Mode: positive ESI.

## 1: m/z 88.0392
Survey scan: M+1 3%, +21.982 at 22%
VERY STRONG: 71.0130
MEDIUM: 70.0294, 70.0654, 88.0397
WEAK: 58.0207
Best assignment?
Main product ions: 71.0130 C3H3O2+, 70.0294 C3H4NO+. The ion is C3H6NO2+. Eluted at 1 s. Collision energy 53.

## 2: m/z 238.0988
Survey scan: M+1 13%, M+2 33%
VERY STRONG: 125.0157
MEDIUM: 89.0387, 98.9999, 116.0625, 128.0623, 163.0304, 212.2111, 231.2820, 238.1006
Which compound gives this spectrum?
Fragment formulas: 125.0157 C7H6Cl+, 98.9999 C5H4Cl+, 89.0387 C7H5+. The ion is C13H17ClNO+. Eluted at 3 s. Collision energy 53.

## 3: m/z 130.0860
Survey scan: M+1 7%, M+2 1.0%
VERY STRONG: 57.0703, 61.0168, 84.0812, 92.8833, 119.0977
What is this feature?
Peaks explained: 84.0812 C5H10N+, 57.0703 C4H9+. The ion is C6H12NO2+. Eluted at 4 s. Collision energy 53.
Ranked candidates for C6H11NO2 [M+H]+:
NC(CC1CC1)C(=O)O, p=0.06
Pipecolic acid, O=C(O)C1CCCCN1, p=0.04
cycloleucine, NC1(C(=O)O)CCCC1, p=0.03
not listed, p=0.87

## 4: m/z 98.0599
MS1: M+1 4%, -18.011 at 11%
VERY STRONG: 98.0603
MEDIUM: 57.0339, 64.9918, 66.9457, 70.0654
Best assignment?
Fragment formulas: 70.0654 C4H8N+, 57.0339 C3H5O+. The ion is C5H8NO+. Eluted at 7 s. Collision energy 53.

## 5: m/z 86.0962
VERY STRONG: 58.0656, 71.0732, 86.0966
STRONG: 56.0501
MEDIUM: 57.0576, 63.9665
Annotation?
The ion is C5H12N+. Eluted at 10 s. Collision energy 53.

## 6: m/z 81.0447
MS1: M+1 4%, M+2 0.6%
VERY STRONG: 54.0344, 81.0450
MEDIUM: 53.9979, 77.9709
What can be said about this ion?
The ion is C4H5N2+. Eluted at 21 s. Collision energy 53.
Ranked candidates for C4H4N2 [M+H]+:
Pyrimidine, c1cncnc1, p=0.08
Pyrazine, c1cnccn1, p=0.08
not listed, p=0.84

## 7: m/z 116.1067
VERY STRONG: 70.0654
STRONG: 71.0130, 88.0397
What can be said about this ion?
The ion is C6H14NO+. Eluted at 21 s. Collision energy 53.

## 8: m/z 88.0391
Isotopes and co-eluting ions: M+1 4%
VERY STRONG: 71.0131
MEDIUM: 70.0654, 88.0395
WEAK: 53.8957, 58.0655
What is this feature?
The ion is C3H6NO2+. Eluted at 25 s. Collision energy 53.

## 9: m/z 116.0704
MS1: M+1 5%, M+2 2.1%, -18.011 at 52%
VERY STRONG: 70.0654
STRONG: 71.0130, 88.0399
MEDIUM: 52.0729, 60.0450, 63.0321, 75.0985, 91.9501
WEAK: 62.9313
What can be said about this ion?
Ion C5H10NO2+, likely [M+H]+ of C5H9NO2; structure open. Eluted at 25 s. Collision energy 53.
Ranked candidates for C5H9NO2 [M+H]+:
Proline, O=C(O)C1CCCN1, p=0.41
not listed, p=0.59

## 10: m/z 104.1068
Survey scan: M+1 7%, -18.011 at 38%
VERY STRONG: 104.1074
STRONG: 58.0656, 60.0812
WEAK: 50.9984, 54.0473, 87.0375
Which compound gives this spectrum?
Assigned ions: 60.0812 C3H10N+, 58.0656 C3H8N+. The ion is C5H14NO+. Eluted at 26 s. Collision energy 53.

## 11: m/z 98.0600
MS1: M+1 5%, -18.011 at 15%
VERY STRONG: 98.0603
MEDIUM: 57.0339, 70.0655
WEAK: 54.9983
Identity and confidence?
Peaks explained: 70.0655 C4H8N+, 57.0339 C3H5O+. The ion is C5H8NO+. Eluted at 29 s. Collision energy 53.

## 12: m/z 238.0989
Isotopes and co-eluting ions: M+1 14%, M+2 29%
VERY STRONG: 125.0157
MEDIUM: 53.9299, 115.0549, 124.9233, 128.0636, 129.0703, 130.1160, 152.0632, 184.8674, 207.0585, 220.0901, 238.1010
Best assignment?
The ion is C13H17ClNO+. Eluted at 32 s. Collision energy 53.

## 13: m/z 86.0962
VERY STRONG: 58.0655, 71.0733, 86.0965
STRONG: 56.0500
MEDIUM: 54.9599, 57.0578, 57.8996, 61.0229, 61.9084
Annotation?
Fragments: 58.0655 C3H8N+, 56.0500 C3H6N+. The ion is C5H12N+. Eluted at 36 s. Collision energy 53.

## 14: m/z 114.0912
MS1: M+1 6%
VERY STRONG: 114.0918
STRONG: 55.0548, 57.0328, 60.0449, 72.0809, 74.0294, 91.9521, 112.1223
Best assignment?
Peaks explained: 72.0809 C4H10N+, 60.0449 C2H6NO+. The ion is C6H12NO+. Eluted at 36 s. Collision energy 53.
Ranked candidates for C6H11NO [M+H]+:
5-ethyl-2-methyl-4,5-dihydro-1,3-oxazole, CCC1CN=C(C)O1, p=0.09
N-acetylpyrrolidine, CC(=O)N1CCCC1, p=0.05
1-acetyl-2-methyl-Azetidine, CC(=O)N1CCC1C, p=0.05
not listed, p=0.81

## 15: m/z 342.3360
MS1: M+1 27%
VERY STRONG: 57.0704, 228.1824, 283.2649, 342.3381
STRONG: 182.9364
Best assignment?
Peaks explained: 283.2649 C18H35O2+, 57.0704 C4H9+. The ion is C21H44NO2+. Eluted at 36 s. Collision energy 53.
Ranked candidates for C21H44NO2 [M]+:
hexadecanoylcholine, CCCCCCCCCCCCCCCC(=O)OCC[N+](C)(C)C, p=0.30
not listed, p=0.70

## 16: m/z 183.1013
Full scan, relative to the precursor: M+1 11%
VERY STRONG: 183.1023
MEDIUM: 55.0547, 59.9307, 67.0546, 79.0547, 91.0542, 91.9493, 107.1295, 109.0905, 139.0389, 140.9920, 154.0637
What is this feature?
Fragment formulas: 139.0389 C7H7O3+, 91.0542 C7H7+, 79.0547 C6H7+, 67.0546 C5H7+. The ion is C10H15O3+. Eluted at 43 s. Collision energy 53.

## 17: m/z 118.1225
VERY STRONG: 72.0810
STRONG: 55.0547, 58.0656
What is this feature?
Peaks explained: 72.0810 C4H10N+, 58.0656 C3H8N+, 55.0547 C4H7+. The ion is C6H16NO+. Eluted at 44 s. Collision energy 53.
Ranked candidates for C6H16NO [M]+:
2-methylcholine, CC(O)C[N+](C)(C)C, p=0.10
not listed, p=0.90

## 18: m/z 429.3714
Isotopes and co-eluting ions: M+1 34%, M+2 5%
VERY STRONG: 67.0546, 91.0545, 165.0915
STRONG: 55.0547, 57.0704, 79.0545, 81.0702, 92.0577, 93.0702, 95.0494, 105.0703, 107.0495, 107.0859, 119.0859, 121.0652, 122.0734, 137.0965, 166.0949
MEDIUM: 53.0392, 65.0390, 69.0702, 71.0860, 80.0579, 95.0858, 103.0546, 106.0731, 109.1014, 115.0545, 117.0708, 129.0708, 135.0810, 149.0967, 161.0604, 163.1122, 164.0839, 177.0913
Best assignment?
Assigned ions: 165.0915 C10H13O2+, 91.0545 C7H7+, 67.0546 C5H7+, 57.0704 C4H9+. The ion is C29H49O2+. Eluted at 53 s. Collision energy 53.
Ranked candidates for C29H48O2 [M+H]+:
Cc1c(C)c2c(c(C)c1O)C=CC(C)(CCCC(C)CCCC(C)CCCC(C)C)O2, p=0.36
CC(=CCC1=C(C)C(=O)C(C)=C(C)C1=O)CCCC(C)CCCC(C)CCCC(C)C, p=0.10
not listed, p=0.54

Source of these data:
Sample origin: Rattus norvegicus
Instrument: Thermo Q Exactive Orbitrap
Time: 3 weeks treatment
Material: serum
Dose: 15 mg/kg/day
Treatment: fluoxetine
Health: control (group housed)
Sample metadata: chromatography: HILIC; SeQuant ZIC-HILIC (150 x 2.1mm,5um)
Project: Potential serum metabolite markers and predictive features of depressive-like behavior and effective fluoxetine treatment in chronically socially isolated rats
